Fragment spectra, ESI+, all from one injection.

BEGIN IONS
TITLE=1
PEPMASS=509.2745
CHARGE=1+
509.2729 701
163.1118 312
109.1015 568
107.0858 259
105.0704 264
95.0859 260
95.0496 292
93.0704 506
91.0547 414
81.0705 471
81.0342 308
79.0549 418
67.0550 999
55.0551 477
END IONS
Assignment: Peaks explained: 109.1015 C8H13+, 93.0704 C7H9+, 67.0550 C5H7+, 55.0551 C4H7+. Ion formula C27H41O9+; adduct and structure open. Estimated probability 0.93. Energy setting: 27.5.

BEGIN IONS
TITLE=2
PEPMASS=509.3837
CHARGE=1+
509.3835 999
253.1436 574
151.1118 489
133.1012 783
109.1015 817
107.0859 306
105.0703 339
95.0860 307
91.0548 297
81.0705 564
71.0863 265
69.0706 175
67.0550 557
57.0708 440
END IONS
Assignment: Main product ions: 253.1436 C14H21O4+, 133.1012 C10H13+, 109.1015 C8H13+, 81.0705 C6H9+. Ion formula C30H53O6+; adduct and structure open. Estimated probability 0.98. Energy setting: 27.5.

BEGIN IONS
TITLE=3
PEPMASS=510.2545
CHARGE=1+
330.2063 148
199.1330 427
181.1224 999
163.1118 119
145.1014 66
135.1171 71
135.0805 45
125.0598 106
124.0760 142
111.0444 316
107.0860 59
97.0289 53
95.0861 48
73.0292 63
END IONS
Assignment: Fragment formulas: 330.2063 C20H28NO3+, 199.1330 C11H19O3+, 181.1224 C11H17O2+, 163.1118 C11H15O+, 125.0598 C7H9O2+, 111.0444 C6H7O2+. C22H40NO12+; most likely C22H36O12 as [M+NH4]+. No structure assigned. Estimated probability 0.98. Energy setting: 27.5.

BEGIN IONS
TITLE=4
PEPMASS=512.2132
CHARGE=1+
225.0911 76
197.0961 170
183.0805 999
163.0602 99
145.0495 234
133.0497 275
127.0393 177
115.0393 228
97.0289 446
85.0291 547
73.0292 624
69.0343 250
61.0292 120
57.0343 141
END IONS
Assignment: Peaks explained: 183.0805 C13H11O+, 85.0291 C4H5O2+, 73.0292 C3H5O2+. C24H34NO11+; most likely C24H30O11 as [M+NH4]+. No structure assigned. Estimated probability 0.99. Energy setting: 27.5.

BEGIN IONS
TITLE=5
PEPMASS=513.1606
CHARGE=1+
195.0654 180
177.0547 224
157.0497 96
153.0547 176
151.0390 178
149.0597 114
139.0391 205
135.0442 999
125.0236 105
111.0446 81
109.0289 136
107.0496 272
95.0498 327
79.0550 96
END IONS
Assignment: Ion formula probably C23H29O13+. Estimated probability 0.86. Energy setting: 27.5.

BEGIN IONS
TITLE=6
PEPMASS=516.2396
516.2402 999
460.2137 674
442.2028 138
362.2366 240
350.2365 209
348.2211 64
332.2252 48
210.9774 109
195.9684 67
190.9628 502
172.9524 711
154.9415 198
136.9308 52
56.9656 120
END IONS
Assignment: Not annotated. Energy setting: 27.5.

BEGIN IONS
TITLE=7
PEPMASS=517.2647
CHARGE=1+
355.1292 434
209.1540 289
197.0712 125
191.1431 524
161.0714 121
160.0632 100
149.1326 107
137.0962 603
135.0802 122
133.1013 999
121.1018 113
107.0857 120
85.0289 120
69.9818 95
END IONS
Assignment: Assigned ions: 137.0962 C9H13O+, 133.1013 C10H13+. Level 3: related to the [M+H]+ ion of Salvionoside B, CC1=CC(=O)CC(C)(C)C1C=CC(C)OC1OC(CO)C(O)C(O)C1OC1OCC(O)(CO)C1O, with +CH2 (+14.0157 Da). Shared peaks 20, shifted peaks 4. So [M+H]+ of C25H40O11. Treat the relationship as a lead only. Energy setting: 27.5.

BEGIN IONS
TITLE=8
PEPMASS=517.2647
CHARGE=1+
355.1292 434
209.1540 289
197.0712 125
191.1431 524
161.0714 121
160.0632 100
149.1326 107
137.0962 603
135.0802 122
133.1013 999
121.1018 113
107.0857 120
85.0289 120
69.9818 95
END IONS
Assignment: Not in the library, but it fragments like Salvionoside B (CC1=CC(=O)CC(C)(C)C1C=CC(C)OC1OC(CO)C(O)C(O)C1OC1OCC(O)(CO)C1O) offset by +14.0157 = +CH2. (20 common, 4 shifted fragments) So [M+H]+ of C25H40O11. The link is tentative. Energy setting: 27.5.

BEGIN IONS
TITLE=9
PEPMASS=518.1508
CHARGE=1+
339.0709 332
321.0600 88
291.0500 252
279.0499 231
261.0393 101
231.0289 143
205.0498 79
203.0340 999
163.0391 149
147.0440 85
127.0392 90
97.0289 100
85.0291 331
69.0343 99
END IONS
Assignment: C21H28NO14+; most likely C21H24O14 as [M+NH4]+. No structure assigned. Estimated probability 0.96. Energy setting: 27.5.

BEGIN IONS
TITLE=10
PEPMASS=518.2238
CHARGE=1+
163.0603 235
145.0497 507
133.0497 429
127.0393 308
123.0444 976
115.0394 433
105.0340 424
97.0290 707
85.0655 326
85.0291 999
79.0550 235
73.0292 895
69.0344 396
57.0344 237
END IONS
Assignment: C23H36NO12+; most likely C23H32O12 as [M+NH4]+. No structure assigned. Estimated probability 0.97. Energy setting: 27.5.

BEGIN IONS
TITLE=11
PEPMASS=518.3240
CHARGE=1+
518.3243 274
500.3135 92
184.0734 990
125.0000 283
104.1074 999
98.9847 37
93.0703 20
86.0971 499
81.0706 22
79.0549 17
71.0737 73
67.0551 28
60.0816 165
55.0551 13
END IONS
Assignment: Main product ions: 184.0734 C5H15NO4P+, 104.1074 C5H14NO+, 86.0971 C5H12N+. Level 3: LPC 18:3 | C26H48NO7P | [M+H]+. Energy setting: 27.5.

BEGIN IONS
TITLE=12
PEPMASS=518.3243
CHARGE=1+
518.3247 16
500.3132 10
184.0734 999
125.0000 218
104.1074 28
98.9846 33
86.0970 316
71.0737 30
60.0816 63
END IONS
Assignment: lysophosphatidylcholine; LPC 18:3; C26H48NO7P; [M+H]+. Energy setting: 27.5.

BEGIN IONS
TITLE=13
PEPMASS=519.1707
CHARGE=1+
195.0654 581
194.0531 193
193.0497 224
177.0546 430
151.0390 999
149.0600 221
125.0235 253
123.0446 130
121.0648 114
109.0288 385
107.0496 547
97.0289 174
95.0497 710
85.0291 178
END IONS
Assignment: Assigned ions: 195.0654 C10H11O4+, 177.0546 C10H9O3+, 151.0390 C8H7O3+, 109.0288 C6H5O2+, 107.0496 C7H7O+, 95.0497 C6H7O+. Ion formula C22H31O14+; adduct and structure open. Estimated probability 1.00. Energy setting: 27.5.

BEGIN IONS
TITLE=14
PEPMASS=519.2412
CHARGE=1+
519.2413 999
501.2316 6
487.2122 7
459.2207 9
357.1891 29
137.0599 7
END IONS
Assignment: C22H40NaO12+; most likely C22H40O12 as [M+Na]+. No structure assigned. Estimated probability 0.96. Energy setting: 27.5.
Candidates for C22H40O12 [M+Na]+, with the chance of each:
  CC(C)CCCCCCC(=O)OCC1OC(OC2OC(CO)C(O)C(O)C2O)C(O)C(O)C1O 4%
  COC(=O)CCCCCCCCOC1OC(C)C(O)C(O)C1OC1OC(CO)C(O)C(O)C1O 4%
  COC(=O)CCCCCCCCOC1CC(O)C(OC2OC(CO)C(O)C(O)C2O)C(CO)O1 3%
  COC(=O)CCCCCCCCOC1OC(CO)C(O)CC1OC1OC(CO)C(O)C(O)C1O 3%
  CCCCCCCCCC(=O)OCC1OC(OC2OC(CO)C(O)C(O)C2O)C(O)C(O)C1O 3%
  other 83%

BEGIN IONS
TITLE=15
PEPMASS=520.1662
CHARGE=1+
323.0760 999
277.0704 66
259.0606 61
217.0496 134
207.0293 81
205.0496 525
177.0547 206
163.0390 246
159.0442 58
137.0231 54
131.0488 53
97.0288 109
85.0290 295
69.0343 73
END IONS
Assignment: Fragment formulas: 323.0760 C15H15O8+, 205.0496 C11H9O4+. C21H30NO14+; most likely C21H26O14 as [M+NH4]+. No structure assigned. Estimated probability 0.99. Energy setting: 27.5.

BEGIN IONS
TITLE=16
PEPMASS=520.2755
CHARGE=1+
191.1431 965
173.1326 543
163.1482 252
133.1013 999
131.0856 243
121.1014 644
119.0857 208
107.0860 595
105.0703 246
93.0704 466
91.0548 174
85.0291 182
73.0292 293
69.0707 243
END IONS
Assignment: Assigned ions: 191.1431 C13H19O+, 173.1326 C13H17+, 133.1013 C10H13+, 121.1014 C9H13+, 107.0860 C8H11+, 93.0704 C7H9+. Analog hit: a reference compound | CC(O)C=CC1C(C)CC(OC2OC(COC3OCC(O)(CO)C3O)C(O)C(O)C2O)CC1(C)C | [M+NH4]+ | delta -4.0313 | -H4. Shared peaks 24, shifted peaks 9. Ion C24H42NO11+, neutral C24H38O11. The link is tentative. Energy setting: 27.5.

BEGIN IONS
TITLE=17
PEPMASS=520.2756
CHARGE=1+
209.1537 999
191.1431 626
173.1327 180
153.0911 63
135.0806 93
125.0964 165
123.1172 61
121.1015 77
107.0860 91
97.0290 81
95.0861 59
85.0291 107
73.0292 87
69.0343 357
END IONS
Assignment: C24H42NO11+; most likely C24H38O11 as [M+NH4]+. No structure assigned. Estimated probability 1.00. Energy setting: 27.5.
Candidates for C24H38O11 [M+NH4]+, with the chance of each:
  CC1=C(C=CC(C)OC2OC(COC3OCC(O)C(O)C3O)C(O)C(O)C2O)C(C)(C)CC(=O)C1 9%
  CC(=O)C=CC1=C(C)CC(OC2OC(COC3OCC(O)(CO)C3O)C(O)C(O)C2O)CC1(C)C 3%
  other 88%

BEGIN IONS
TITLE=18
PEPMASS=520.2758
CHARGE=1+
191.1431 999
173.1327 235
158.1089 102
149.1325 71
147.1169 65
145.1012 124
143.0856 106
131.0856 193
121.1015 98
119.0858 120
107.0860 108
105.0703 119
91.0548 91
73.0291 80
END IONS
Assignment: Fragments: 191.1431 C13H19O+, 173.1327 C13H17+, 145.1012 C11H13+, 131.0856 C10H11+. C24H42NO11+; most likely C24H38O11 as [M+NH4]+. No structure assigned. Estimated probability 1.00. Energy setting: 27.5.
Candidates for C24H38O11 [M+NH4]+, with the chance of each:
  CC(=O)C=CC1=C(C)C(OC2OC(COC3OCC(O)C(O)C3O)C(O)C(O)C2O)CCC1(C)C 10%
  other 90%

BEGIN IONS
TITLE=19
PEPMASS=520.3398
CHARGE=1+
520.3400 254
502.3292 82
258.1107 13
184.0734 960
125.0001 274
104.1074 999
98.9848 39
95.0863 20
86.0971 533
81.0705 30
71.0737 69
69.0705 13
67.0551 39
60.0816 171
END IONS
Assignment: [M+H]+ of LPC 18:2, C26H50NO7P (rule-based lipid annotation). Energy setting: 27.5.

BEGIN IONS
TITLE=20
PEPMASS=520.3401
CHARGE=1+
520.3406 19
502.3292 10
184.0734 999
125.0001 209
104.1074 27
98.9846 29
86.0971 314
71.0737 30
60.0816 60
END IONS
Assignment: Fragment formulas: 184.0734 C5H15NO4P+, 86.0971 C5H12N+. [M+H]+ of LPC 18:2, C26H50NO7P (rule-based lipid annotation). Double-bond position and branching are not determined. Energy setting: 27.5.

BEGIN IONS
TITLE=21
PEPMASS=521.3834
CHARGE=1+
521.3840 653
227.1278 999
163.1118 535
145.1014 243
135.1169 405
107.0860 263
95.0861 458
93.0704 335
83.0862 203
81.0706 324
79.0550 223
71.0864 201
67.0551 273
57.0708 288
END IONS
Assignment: Fragment formulas: 227.1278 C12H19O4+, 163.1118 C11H15O+, 135.1169 C10H15+, 95.0861 C7H11+, 93.0704 C7H9+, 81.0706 C6H9+. Ion formula probably C31H53O6+. Estimated probability 0.81. Energy setting: 27.5.

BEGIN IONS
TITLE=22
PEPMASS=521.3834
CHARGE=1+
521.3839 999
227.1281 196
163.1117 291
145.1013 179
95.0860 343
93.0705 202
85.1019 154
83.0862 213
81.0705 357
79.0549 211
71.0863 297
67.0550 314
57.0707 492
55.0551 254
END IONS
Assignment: Ion formula C31H53O6+; adduct and structure open. Estimated probability 0.99. Energy setting: 27.5.

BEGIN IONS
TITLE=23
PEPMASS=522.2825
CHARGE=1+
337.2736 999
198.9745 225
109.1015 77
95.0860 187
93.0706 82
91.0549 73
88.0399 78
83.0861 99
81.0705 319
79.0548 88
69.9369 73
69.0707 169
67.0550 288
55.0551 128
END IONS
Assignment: Ion formula C24H45NO9P+; adduct and structure open. Estimated probability 0.99. Energy setting: 27.5.

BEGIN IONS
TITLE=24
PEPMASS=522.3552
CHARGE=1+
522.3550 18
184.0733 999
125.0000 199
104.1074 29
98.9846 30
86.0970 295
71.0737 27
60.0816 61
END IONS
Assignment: lysophosphatidylcholine; LPC 18:1; C26H52NO7P; [M+H]+. Double-bond position and branching are not determined. Energy setting: 27.5.

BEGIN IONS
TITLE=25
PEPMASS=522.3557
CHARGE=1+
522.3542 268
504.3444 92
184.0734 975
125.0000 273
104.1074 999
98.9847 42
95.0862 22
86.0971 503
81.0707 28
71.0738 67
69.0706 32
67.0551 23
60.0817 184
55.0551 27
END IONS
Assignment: Lipid: LPC 18:1 (C26H52NO7P, [M+H]+). Energy setting: 27.5.

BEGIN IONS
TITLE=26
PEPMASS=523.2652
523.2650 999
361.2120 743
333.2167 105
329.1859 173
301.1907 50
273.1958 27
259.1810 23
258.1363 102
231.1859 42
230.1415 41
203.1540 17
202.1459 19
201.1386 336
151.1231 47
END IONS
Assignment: No confident match or formula. Energy setting: 27.5.

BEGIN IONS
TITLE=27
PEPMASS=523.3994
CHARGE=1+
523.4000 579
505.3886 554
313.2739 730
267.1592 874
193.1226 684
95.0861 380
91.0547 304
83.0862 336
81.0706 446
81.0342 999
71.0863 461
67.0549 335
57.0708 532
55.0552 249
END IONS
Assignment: Formula C31H54O6 ([M+H]+), rings plus double bonds: 5. No structure assigned. Energy setting: 27.5.

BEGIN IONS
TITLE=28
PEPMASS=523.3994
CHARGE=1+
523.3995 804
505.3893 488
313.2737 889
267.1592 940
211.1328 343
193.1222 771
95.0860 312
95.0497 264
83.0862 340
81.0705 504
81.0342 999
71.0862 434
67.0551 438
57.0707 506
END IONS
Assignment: Ion formula probably C31H55O6+. Estimated probability 0.81. Energy setting: 27.5.

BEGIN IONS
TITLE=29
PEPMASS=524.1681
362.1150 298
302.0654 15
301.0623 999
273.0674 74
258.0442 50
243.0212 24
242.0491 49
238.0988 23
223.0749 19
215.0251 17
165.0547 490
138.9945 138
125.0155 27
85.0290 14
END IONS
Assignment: Unassigned. Energy setting: 27.5.

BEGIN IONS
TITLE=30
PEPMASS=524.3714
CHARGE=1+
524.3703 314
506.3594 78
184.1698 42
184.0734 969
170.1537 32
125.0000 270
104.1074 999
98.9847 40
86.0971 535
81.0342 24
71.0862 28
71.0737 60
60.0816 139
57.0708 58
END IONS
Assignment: Fragments are those of a lysophosphatidylcholine. Mass fits LPC 18:0, C26H54NO7P, as [M+H]+. Energy setting: 27.5.

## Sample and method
Species named by the depositors: Hydrangea macrophylla
MS platform: Q Exactive
Study: Reference metabolome of Hydrangea macrophylla, several tissues, redundant spectra removed
